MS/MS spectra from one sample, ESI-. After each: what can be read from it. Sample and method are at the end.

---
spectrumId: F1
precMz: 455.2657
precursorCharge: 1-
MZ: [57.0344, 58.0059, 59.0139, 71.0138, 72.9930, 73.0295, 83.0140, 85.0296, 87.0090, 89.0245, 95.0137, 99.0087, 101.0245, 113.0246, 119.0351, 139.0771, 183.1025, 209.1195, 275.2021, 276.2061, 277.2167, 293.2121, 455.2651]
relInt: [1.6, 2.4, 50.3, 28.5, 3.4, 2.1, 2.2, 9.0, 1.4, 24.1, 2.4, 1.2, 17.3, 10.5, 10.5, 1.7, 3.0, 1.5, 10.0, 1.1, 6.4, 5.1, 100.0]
ion: [null, null, "C2H3O2-", "C3H3O2-", "C2HO3-", "C3H5O2-", "C4H3O2-", "C4H5O2-", null, "C3H5O3-", "C5H3O2-", null, "C4H5O3-", "C5H5O3-", "C4H7O4-", null, "C10H15O3-", null, "C18H27O2-", null, null, "C18H29O3-", "C24H39O8- precursor"]
Call: C24H39O8-; most likely C24H40O8 as [M-H]-. No structure assigned. Energy setting: 27.5.

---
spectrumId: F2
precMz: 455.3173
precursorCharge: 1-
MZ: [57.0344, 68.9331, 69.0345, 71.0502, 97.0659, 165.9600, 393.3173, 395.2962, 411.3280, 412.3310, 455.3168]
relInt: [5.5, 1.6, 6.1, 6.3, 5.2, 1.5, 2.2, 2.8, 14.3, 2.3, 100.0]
ion: ["C3H5O-", null, "C4H5O-", "C4H7O-", "C6H9O-", null, "C28H41O- (loss of CH2O3)", "C27H39O2- (loss of C2H4O2)", "C28H43O2- (loss of CO2)", null, "C29H43O4- precursor"]
Call: Ion formula C29H43O4-; adduct and structure open. Energy setting: 27.5.

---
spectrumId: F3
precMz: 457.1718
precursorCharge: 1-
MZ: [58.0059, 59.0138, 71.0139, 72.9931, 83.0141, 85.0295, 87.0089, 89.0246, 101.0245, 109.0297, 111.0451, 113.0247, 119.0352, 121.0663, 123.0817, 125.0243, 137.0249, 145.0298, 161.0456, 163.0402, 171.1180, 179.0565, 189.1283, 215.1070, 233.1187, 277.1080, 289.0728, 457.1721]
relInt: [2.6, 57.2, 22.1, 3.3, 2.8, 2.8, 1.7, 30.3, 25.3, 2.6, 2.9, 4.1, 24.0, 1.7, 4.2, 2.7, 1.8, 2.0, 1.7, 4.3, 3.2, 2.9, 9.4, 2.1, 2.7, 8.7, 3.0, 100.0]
ion: [null, "C2H3O2-", "C3H3O2-", "C2HO3-", "C4H3O2-", "C4H5O2-", null, "C3H5O3-", "C4H5O3-", "C6H5O2-", "C6H7O2-", "C5H5O3-", "C4H7O4-", null, "C8H11O-", "C6H5O3-", null, null, null, "C9H7O3-", "C13H15-", "C6H11O6-", "C13H17O-", null, "C14H17O3-", "C15H17O5-", null, "C21H29O11- precursor"]
Call: C21H29O11-; most likely C21H30O11 as [M-H]-. No structure assigned. Energy setting: 27.5.

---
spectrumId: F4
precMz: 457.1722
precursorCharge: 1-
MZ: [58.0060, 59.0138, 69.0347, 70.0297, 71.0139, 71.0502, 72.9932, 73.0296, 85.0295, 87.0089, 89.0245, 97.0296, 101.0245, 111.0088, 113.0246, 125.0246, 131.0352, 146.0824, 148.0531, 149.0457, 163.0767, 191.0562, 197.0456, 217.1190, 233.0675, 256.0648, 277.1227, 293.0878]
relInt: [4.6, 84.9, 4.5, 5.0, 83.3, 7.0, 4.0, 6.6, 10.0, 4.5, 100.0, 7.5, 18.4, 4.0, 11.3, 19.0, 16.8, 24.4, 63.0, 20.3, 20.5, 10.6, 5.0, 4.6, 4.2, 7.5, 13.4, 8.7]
ion: [null, "C2H3O2-", "C4H5O-", null, "C3H3O2-", "C4H7O-", "C2HO3-", "C3H5O2-", "C4H5O2-", "C3H3O3-", "C3H5O3-", "C5H5O2-", "C4H5O3-", "C5H3O3-", "C5H5O3-", "C6H5O3-", "C5H7O4-", null, "C9H8O2-•", "C5H9O5-", "C10H11O2-", "C7H11O6-", "C9H9O5-", null, "C9H13O7-", null, null, "C11H17O9-"]
Call: C21H29O11-; most likely C21H30O11 as [M-H]-. No structure assigned. Class: Organooxygen compounds. Energy setting: 27.5.
Chance of each structure for C21H30O11 [M-H]-: 2-Methoxy-4-allylphenyl 6-O-apio-furanosyl-glucopyranoside, C=CCc1ccc(OC2OC(COC3OCC(O)(CO)C3O)C(O)C(O)C2O)c(OC)c1: 0.46; Gein, C=CCc1ccc(OC2OC(COC3OCC(O)C(O)C3O)C(O)C(O)C2O)c(OC)c1: 0.05; not listed: 0.49

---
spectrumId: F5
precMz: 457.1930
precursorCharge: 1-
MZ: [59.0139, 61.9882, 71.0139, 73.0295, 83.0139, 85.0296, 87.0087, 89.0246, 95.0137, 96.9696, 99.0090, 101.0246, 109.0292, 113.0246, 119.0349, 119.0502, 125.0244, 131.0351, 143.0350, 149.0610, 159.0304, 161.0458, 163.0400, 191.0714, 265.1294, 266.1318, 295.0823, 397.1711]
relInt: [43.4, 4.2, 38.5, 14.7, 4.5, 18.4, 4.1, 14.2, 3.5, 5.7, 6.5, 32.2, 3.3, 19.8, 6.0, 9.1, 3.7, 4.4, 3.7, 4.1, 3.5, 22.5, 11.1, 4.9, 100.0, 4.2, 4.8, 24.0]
ion: ["C2H3O2-", null, "C3H3O2-", "C3H5O2-", "C4H3O2-", "C4H5O2-", "C3H3O3-", "C3H5O3-", null, null, "C4H3O3-", "C4H5O3-", null, "C5H5O3-", "C4H7O4-", "C8H7O-", null, "C5H7O4-", null, "C9H9O2-", null, "C6H9O5-", "C9H7O3-", "C11H11O3-", "C11H21O7-", null, null, "C16H29O11- (loss of C2H4O2)"]
Call: C18H33O13-; most likely C16H30O11 as [M+CH3COO]-. No structure assigned. Energy setting: 27.5.

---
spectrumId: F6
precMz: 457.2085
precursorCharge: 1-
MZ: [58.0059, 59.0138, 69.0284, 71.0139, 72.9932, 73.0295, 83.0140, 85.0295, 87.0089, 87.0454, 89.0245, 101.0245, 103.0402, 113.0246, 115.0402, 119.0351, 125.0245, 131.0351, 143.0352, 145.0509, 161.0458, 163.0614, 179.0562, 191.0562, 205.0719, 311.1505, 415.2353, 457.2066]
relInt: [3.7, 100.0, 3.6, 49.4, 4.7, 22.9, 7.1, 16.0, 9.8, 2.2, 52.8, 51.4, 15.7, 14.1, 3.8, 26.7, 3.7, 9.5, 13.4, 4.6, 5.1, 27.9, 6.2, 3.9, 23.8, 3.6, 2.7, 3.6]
ion: [null, "C2H3O2-", null, "C3H3O2-", "C2HO3-", "C3H5O2-", "C4H3O2-", "C4H5O2-", "C3H3O3-", null, "C3H5O3-", "C4H5O3-", "C4H7O3-", "C5H5O3-", null, "C4H7O4-", null, "C5H7O4-", "C6H7O4-", "C6H9O4-", "C6H9O5-", "C6H11O5-", "C6H11O6-", null, "C8H13O6-", null, null, "C22H33O10- precursor"]
Call: Ion formula C22H33O10-; adduct and structure open. Energy setting: 27.5.
Chance of each structure for C21H32O8 [M+HCOO]-: CC(=O)OCC1OC(OC(C)C=CC2C(C)=CC(=O)CC2(C)C)C(O)C(O)C1O: 0.43; CC(=O)OC1C(OC(C)C=CC2C(C)=CC(=O)CC2(C)C)OC(CO)C(O)C1O (in silico): 0.03; not listed: 0.54

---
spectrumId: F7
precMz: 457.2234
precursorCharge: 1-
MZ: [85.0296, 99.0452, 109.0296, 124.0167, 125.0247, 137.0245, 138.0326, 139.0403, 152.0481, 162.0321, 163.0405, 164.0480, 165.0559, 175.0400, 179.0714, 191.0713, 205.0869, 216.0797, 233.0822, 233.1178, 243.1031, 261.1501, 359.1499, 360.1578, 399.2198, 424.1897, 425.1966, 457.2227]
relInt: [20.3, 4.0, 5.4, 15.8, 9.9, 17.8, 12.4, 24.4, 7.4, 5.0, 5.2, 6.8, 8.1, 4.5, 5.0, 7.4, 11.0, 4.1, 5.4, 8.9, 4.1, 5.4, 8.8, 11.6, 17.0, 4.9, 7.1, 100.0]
ion: ["C4H5O2-", "C5H7O2-", "C6H5O2-", "C6H4O3-•", "C6H5O3-", "C7H5O3-", "C7H6O3-•", "C7H7O3-", "C8H8O3-•", "C9H6O3-•", "C9H7O3-", "C9H8O3-•", "C9H9O3-", "C10H7O3-", "C10H11O3-", "C11H11O3-", "C12H13O3-", "C13H12O3-•", "C13H13O4-", "C14H17O3-", "C15H15O3-", "C16H21O3-", "C20H23O6- (loss of C6H10O)", "C20H24O6-•", null, "C25H28O6-•", "C25H29O6- (loss of CH4O)", "C26H33O7- precursor"]
Call: C26H33O7-; most likely C26H34O7 as [M-H]-. No structure assigned. Energy setting: 27.5.

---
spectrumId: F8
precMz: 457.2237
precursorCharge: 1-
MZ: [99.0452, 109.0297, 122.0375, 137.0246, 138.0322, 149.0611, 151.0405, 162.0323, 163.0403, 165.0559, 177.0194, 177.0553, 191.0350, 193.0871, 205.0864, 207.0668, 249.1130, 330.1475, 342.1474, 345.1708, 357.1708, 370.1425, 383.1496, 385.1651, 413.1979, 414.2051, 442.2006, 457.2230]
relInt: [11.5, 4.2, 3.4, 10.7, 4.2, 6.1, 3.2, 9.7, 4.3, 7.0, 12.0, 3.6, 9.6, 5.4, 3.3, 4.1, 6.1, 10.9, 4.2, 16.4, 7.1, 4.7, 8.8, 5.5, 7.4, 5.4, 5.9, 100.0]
ion: ["C5H7O2-", "C6H5O2-", "C7H6O2-•", "C7H5O3-", "C7H6O3-•", "C9H9O2-", "C8H7O3-", "C9H6O3-•", "C9H7O3-", "C9H9O3-", "C9H5O4-", "C10H9O3-", "C10H7O4-", "C11H13O3-", "C12H13O3-", "C11H11O4-", "C14H17O4-", "C19H22O5-•", "C20H22O5-•", "C20H25O5-", "C21H25O5-", "C21H22O6-•", "C22H23O6- (loss of C4H10O)", "C22H25O6- (loss of C4H8O)", "C24H29O6- (loss of C2H4O)", "C24H30O6-•", "C25H30O7-•", "C26H33O7- precursor"]
Call: C26H33O7-; most likely C26H34O7 as [M-H]-. No structure assigned. Energy setting: 27.5.

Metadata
Source given for the study: Schisandra chinensis
MS platform: Q Exactive
Dataset: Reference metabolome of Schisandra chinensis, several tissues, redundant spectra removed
